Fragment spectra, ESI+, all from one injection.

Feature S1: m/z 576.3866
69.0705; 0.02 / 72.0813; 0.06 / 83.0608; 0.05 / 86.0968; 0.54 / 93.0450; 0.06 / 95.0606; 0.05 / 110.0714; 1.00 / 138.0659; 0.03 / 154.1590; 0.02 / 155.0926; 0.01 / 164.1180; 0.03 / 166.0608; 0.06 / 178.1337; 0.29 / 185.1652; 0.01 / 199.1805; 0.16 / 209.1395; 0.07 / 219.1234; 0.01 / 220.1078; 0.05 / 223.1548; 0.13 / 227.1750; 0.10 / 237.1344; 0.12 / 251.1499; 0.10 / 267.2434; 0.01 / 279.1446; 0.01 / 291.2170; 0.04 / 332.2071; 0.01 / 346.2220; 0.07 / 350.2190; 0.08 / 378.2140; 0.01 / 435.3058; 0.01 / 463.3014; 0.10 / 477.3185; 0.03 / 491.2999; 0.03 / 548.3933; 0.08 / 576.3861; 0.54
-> Likely formula C29H49N7O5 ([M+H]+, ion C29H50N7O5+). Class: Carboxylic acids and derivatives. (p = 0.96). RT = 4.5 min.
Assigned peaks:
  576.3861 = C29H50N7O5+ precursor
  548.3933 = C28H50N7O4+ loss of CO
  463.3014 = C23H39N6O4+
  350.2190 = C17H28N5O3+
  251.1499 = C12H19N4O2+
  237.1344 = C11H17N4O2+
  227.1750 = C12H23N2O2+
  220.1078 = C11H14N3O2+
  199.1805 = C11H23N2O+
  178.1337 = C10H16N3+
  166.0608 = C7H8N3O2+
  110.0714 = C5H8N3+
  95.0606 = C5H7N2+
  93.0450 = C5H5N2+
  86.0968 = C5H12N+
  83.0608 = C4H7N2+
  72.0813 = C4H10N+

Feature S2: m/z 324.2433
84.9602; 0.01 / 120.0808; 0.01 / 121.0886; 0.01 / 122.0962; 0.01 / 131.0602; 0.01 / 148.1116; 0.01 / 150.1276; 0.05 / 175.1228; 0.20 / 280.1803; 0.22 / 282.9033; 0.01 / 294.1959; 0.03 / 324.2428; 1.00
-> The ion is C21H30N3+. Class: Benzene and substituted derivatives. (p = 0.91). RT = 5.4 min.
Assigned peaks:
  324.2428 = C21H30N3+ precursor
  294.1959 = C19H24N3+ loss of C2H6
  280.1803 = C18H22N3+ loss of C3H8
  175.1228 = C11H15N2+
  150.1276 = C10H16N+
  131.0602 = C8H7N2+
  122.0962 = C8H12N+

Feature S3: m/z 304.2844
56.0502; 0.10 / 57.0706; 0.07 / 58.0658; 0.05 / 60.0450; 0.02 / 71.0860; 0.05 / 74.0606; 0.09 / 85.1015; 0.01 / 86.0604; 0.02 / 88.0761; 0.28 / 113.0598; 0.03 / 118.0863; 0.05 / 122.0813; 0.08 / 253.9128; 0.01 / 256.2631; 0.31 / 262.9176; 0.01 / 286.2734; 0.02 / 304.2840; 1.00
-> The ion is C17H38NO3+. Class: Organonitrogen compounds. (p = 0.98). RT = 5.5 min.
Assigned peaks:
  304.2840 = C17H38NO3+ precursor
  286.2734 = C17H36NO2+ loss of H2O
  256.2631 = C16H34NO+ loss of CH4O2
  122.0813 = C4H12NO3+
  118.0863 = C5H12NO2+
  113.0598 = C6H9O2+
  88.0761 = C4H10NO+
  86.0604 = C4H8NO+
  85.1015 = C6H13+
  74.0606 = C3H8NO+
  71.0860 = C5H11+
  60.0450 = C2H6NO+
  58.0658 = C3H8N+
  57.0706 = C4H9+
  56.0502 = C3H6N+

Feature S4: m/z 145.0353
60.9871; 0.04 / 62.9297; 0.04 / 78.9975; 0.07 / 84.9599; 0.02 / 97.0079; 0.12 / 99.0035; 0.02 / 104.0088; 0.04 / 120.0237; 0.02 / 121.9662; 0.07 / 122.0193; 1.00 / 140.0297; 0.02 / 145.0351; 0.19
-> No confident match or formula. RT = 5.6 min

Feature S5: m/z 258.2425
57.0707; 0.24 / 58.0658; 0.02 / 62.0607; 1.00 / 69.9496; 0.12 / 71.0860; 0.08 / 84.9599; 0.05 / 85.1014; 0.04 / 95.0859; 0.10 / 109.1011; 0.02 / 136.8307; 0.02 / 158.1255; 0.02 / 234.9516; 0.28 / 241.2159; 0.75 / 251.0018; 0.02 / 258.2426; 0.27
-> NAE 13:0, C15H31NO2, [M+H]+; N-acylethanolamine by its class-specific fragments. Branching and the place of the chain on the backbone are not determined. RT = 5.7 min.
Assigned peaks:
  258.2426 = C15H32NO2+ precursor
  241.2159 = C15H29O2+ loss of NH3
  95.0859 = C7H11+
  71.0860 = C5H11+
  62.0607 = C2H8NO+
  57.0707 = C4H9+

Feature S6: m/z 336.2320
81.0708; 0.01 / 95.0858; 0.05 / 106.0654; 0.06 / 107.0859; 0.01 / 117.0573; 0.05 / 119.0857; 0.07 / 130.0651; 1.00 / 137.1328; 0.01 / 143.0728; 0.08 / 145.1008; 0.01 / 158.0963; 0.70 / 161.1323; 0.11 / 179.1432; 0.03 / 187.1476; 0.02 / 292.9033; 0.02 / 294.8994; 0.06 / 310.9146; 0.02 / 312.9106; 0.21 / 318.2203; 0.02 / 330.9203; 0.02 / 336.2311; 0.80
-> Tentative composition C23H30NO+. (p = 0.85). RT = 6.0 min.
Assigned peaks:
  336.2311 = C23H30NO+ precursor
  161.1323 = C12H17+
  158.0963 = C11H12N+
  130.0651 = C9H8N+
  119.0857 = C9H11+
  106.0654 = C7H8N+
  95.0858 = C7H11+
Chance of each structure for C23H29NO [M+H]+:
  CC(C)=C1CCC2(C)CCC(c3c[nH]c4ccccc34)C(C)C(=O)C12 5%
  Polysin, CC1(C)C(=O)CCC2(C)C1CCC1(C)C2Cc2cc3ccccc3n21 3%
  CC12CCC3C(CCC4CC(=O)CC43C)C1CC=C2c1cccnc1 3%
  not listed 89%

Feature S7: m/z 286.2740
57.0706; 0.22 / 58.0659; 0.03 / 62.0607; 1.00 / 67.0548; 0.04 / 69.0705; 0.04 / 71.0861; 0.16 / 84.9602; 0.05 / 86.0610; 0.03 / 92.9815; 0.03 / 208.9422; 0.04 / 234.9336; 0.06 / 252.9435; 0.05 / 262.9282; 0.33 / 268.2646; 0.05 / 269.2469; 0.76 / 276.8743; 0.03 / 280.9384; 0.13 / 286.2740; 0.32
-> NAE 15:0, C17H35NO2, [M+H]+; N-acylethanolamine by its class-specific fragments. The spectrum gives chain length, not branching or attachment site. RT = 6.4 min.
Assigned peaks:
  286.2740 = C17H36NO2+ precursor
  269.2469 = C17H33O2+ loss of NH3
  268.2646 = C17H34NO+ loss of H2O
  71.0861 = C5H11+
  69.0705 = C5H9+
  62.0607 = C2H8NO+
  57.0706 = C4H9+

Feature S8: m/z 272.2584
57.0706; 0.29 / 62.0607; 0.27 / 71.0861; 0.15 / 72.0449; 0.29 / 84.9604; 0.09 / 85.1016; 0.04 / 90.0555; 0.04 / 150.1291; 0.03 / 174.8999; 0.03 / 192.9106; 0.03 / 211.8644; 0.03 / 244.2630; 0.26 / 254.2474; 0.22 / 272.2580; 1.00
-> Level 3: NAE 14:0 | C16H33NO2 | [M+H]+. RT = 6.7 min.
Assigned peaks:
  272.2580 = C16H34NO2+ precursor
  254.2474 = C16H32NO+ loss of H2O
  244.2630 = C15H34NO+ loss of CO
  90.0555 = C3H8NO2+
  85.1016 = C6H13+
  72.0449 = C3H6NO+
  71.0861 = C5H11+
  62.0607 = C2H8NO+
  57.0706 = C4H9+

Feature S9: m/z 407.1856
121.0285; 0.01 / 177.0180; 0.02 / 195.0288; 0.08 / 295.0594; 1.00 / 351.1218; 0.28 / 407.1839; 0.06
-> Likely formula C25H26O5 ([M+H]+, ion C25H27O5+). Class: Isoflavonoids. (p = 1.00). RT = 7.0 min.
Assigned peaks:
  407.1839 = C25H27O5+ precursor
  351.1218 = C21H19O5+ loss of C4H8
  295.0594 = C17H11O5+
  195.0288 = C9H7O5+

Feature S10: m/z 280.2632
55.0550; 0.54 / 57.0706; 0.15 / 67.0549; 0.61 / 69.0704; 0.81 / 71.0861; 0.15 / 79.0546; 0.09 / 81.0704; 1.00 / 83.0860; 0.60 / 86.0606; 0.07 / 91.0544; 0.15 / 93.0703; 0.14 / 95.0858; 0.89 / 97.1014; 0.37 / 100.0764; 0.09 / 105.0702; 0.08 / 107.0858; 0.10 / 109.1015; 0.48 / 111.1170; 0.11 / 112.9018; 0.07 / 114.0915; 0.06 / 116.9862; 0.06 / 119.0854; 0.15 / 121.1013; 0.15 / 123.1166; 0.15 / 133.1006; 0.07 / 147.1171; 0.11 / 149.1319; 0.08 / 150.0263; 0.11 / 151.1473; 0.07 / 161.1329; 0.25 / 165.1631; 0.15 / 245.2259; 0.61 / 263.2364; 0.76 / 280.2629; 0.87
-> The ion is C18H34NO+. Class: Fatty Acyls. (p = 1.00). RT = 7.4 min.
Assigned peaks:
  280.2629 = C18H34NO+ precursor
  263.2364 = C18H31O+ loss of NH3
  245.2259 = C18H29+ loss of H2O + NH3
  149.1319 = C11H17+
  147.1171 = C11H15+
  133.1006 = C10H13+
  123.1166 = C9H15+
  121.1013 = C9H13+
  119.0854 = C9H11+
  114.0915 = C6H12NO+
  111.1170 = C8H15+
  109.1015 = C8H13+
  107.0858 = C8H11+
  105.0702 = C8H9+
  100.0764 = C5H10NO+
  97.1014 = C7H13+
  95.0858 = C7H11+
  93.0703 = C7H9+
  91.0544 = C7H7+
  86.0606 = C4H8NO+
  83.0860 = C6H11+
  81.0704 = C6H9+
  79.0546 = C6H7+
  71.0861 = C5H11+
  69.0704 = C5H9+
  67.0549 = C5H7+
  57.0706 = C4H9+
  55.0550 = C4H7+

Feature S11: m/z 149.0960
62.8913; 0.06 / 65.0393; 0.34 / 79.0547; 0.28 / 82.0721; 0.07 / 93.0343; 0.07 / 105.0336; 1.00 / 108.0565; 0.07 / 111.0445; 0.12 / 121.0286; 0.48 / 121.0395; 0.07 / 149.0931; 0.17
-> The ion is C10H13O+. (p = 1.00). RT = 7.6 min.
Assigned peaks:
  105.0336 = C7H5O+ loss of C3H8
  93.0343 = C6H5O+ loss of C4H8
  79.0547 = C6H7+ loss of C4H6O
  65.0393 = C5H5+ loss of C5H8O
Chance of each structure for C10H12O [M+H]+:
  Cuminaldehyde, CC(C)c1ccc(C=O)cc1 25%
  Butyrophenone, CCCC(=O)c1ccccc1 5%
  not listed 70%

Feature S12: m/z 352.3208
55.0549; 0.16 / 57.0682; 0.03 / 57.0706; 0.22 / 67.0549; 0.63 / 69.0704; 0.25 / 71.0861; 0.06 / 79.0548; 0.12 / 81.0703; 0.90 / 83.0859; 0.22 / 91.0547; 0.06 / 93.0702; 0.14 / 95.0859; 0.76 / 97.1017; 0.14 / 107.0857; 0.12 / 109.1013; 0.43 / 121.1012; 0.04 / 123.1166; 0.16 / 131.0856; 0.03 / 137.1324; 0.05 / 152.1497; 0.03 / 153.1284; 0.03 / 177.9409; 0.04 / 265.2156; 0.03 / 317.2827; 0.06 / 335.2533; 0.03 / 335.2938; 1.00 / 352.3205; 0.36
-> The ion is C22H42NO2+. (p = 0.99). RT = 7.6 min.
Assigned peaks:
  352.3205 = C22H42NO2+ precursor
  335.2938 = C22H39O2+ loss of NH3
  317.2827 = C22H37O+ loss of H2O + NH3
  137.1324 = C10H17+
  123.1166 = C9H15+
  121.1012 = C9H13+
  109.1013 = C8H13+
  107.0857 = C8H11+
  97.1017 = C7H13+
  95.0859 = C7H11+
  93.0702 = C7H9+
  91.0547 = C7H7+
  83.0859 = C6H11+
  81.0703 = C6H9+
  79.0548 = C6H7+
  71.0861 = C5H11+
  69.0704 = C5H9+
  67.0549 = C5H7+
  57.0706 = C4H9+
  55.0549 = C4H7+

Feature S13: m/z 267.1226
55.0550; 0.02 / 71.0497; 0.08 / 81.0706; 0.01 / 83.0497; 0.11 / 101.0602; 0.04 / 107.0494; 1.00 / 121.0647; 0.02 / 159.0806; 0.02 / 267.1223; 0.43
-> The ion is C14H19O5+. (p = 0.99). RT = 8.1 min.
Assigned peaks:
  267.1223 = C14H19O5+ precursor
  107.0494 = C7H7O+
  101.0602 = C5H9O2+
  83.0497 = C5H7O+
  71.0497 = C4H7O+

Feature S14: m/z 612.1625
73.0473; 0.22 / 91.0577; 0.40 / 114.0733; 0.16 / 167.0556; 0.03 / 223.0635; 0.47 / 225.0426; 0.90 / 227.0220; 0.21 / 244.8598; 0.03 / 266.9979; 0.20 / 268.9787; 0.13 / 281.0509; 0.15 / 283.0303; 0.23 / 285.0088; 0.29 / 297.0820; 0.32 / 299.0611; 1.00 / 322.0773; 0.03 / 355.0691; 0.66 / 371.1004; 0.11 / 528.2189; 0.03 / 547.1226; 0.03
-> No annotation. RT = 9.7 min

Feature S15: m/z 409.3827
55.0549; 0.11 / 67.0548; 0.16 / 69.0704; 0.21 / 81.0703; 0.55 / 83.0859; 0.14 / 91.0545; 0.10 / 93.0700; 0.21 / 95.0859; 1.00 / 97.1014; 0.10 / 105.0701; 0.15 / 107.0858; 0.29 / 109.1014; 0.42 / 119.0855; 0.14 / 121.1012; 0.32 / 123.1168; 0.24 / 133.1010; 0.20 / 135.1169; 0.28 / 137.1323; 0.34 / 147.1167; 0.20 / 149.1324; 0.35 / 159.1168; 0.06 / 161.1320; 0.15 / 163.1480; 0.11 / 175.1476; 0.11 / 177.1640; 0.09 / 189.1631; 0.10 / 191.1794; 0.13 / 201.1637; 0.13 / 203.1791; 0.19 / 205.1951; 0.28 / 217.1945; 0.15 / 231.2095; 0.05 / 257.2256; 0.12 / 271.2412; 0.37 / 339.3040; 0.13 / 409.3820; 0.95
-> The ion is C30H49+. (p = 1.00). RT = 11.1 min.
Assigned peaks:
  409.3820 = C30H49+ precursor
  339.3040 = C25H39+ loss of C5H10
  271.2412 = C20H31+
  257.2256 = C19H29+
  217.1945 = C16H25+
  205.1951 = C15H25+
  203.1791 = C15H23+
  201.1637 = C15H21+
  191.1794 = C14H23+
  189.1631 = C14H21+
  177.1640 = C13H21+
  175.1476 = C13H19+
  163.1480 = C12H19+
  161.1320 = C12H17+
  159.1168 = C12H15+
  149.1324 = C11H17+
  147.1167 = C11H15+
  137.1323 = C10H17+
  135.1169 = C10H15+
  133.1010 = C10H13+
  123.1168 = C9H15+
  121.1012 = C9H13+
  119.0855 = C9H11+
  109.1014 = C8H13+
  107.0858 = C8H11+
  105.0701 = C8H9+
  97.1014 = C7H13+
  95.0859 = C7H11+
  93.0700 = C7H9+
  91.0545 = C7H7+
  83.0859 = C6H11+
  81.0703 = C6H9+
  69.0704 = C5H9+
  67.0548 = C5H7+
  55.0549 = C4H7+

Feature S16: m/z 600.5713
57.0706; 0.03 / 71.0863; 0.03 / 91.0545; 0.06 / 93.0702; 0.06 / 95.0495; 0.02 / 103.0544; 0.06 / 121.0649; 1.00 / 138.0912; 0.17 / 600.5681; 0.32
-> The ion is C40H74NO2+. Class: Phenols. (p = 1.00). RT = 11.7 min.
Assigned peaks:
  600.5681 = C40H74NO2+ precursor
  138.0912 = C8H12NO+
  121.0649 = C8H9O+
  103.0544 = C8H7+
  93.0702 = C7H9+
  91.0545 = C7H7+

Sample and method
Instrument: Q Exactive Plus
Sample: state: OK; setting: city: Norman; extract: methanol/dichloromethane/ethyl acetate/acetonitrile 1:1:1:1; method: C18 reverse phase, positive mode, Q Exactive Plus; material: backyard soil
Dataset: Universtiy of Oklahoma USA soils 2019
